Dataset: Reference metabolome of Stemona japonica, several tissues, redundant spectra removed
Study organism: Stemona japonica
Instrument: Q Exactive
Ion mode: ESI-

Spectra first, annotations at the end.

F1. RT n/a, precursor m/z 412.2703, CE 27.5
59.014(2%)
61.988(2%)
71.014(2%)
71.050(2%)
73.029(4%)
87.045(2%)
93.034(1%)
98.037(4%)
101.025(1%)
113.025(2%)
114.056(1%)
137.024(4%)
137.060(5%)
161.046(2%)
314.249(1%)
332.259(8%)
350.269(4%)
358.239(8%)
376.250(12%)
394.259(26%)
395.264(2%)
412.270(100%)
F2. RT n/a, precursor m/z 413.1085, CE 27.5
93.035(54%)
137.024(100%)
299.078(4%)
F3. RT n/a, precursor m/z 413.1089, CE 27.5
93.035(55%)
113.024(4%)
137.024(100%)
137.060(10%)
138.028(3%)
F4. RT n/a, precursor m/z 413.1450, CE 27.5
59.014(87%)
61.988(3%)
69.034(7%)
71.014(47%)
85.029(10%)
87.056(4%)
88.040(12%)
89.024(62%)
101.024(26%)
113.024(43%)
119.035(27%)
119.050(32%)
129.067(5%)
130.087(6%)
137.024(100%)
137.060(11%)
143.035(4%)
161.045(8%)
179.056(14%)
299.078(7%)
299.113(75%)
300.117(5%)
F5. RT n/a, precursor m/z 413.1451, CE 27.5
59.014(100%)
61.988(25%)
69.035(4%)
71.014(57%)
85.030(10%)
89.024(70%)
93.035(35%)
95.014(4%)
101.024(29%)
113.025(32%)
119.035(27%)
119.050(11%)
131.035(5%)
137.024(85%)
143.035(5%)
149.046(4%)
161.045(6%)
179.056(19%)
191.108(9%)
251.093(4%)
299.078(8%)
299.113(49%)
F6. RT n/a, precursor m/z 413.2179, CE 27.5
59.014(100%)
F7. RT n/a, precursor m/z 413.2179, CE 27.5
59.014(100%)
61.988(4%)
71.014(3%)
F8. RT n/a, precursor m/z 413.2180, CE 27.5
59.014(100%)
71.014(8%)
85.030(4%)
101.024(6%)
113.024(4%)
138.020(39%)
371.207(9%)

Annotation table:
F1 (412.2703): Ion C22H38NO6-, likely [M-H]- of C22H39NO6; structure open.
Peaks: 412.270 C22H38NO6- precursor; 394.259 C22H36NO5-; 376.250 C22H34NO4-; 358.239 C22H32NO3-; 350.269 C21H36NO3-; 332.259 C21H34NO2-; 314.249 C21H32NO-; 161.046 C6H9O5-; 137.060 C8H9O2-; 137.024 C7H5O3-; 114.056 C5H8NO2-; 113.025 C5H5O3-; 101.025 C4H5O3-; 93.034 C6H5O-; 87.045 C4H7O2-; 73.029 C3H5O2-; 71.050 C4H7O-; 71.014 C3H3O2-; 59.014 C2H3O2-
F2 (413.1085): Ion C18H21O11-, likely [M-H]- of C18H22O11; structure open.
Peaks: 137.024 C7H5O3-; 93.035 C6H5O-
F3 (413.1089): Ion C18H21O11-, likely [M-H]- of C18H22O11; structure open.
Peaks: 137.060 C8H9O2-; 137.024 C7H5O3-; 113.024 C5H5O3-; 93.035 C6H5O-
F4 (413.1450): Ion C19H25O10-, likely [M-H]- of C19H26O10; structure open.
Peaks: 299.113 C14H19O7-; 299.078 C13H15O8-; 179.056 C6H11O6-; 161.045 C6H9O5-; 137.060 C8H9O2-; 137.024 C7H5O3-; 119.050 C8H7O-; 119.035 C4H7O4-; 113.024 C5H5O3-; 101.024 C4H5O3-; 89.024 C3H5O3-; 85.029 C4H5O2-; 71.014 C3H3O2-; 69.034 C4H5O-; 59.014 C2H3O2-
F5 (413.1451): Composition C19H25O10-; not identified further.
Peaks: 299.113 C14H19O7-; 299.078 C13H15O8-; 191.108 C12H15O2-; 179.056 C6H11O6-; 161.045 C6H9O5-; 143.035 C6H7O4-; 137.024 C7H5O3-; 131.035 C5H7O4-; 119.050 C8H7O-; 119.035 C4H7O4-; 113.025 C5H5O3-; 101.024 C4H5O3-; 93.035 C6H5O-; 89.024 C3H5O3-; 85.030 C4H5O2-; 71.014 C3H3O2-; 69.035 C4H5O-; 59.014 C2H3O2-
F6 (413.2179): Composition C21H33O8-; not identified further.
Peaks: 59.014 C2H3O2-
F7 (413.2179): Composition C21H33O8-; not identified further.
Peaks: 59.014 C2H3O2-
F8 (413.2180): Ion C21H33O8-, likely [M-H]- of C21H34O8; structure open.
Structure candidates for C21H34O8 [M-H]-, most likely first: CC(=O)OC1C(OC(C)CCC2C(C)=CC(=O)CC2(C)C)OC(CO)C(O)C1O (in silico) (0.10); something else (0.90)
Peaks: 371.207 C19H31O7-; 101.024 C4H5O3-; 85.030 C4H5O2-; 71.014 C3H3O2-; 59.014 C2H3O2-
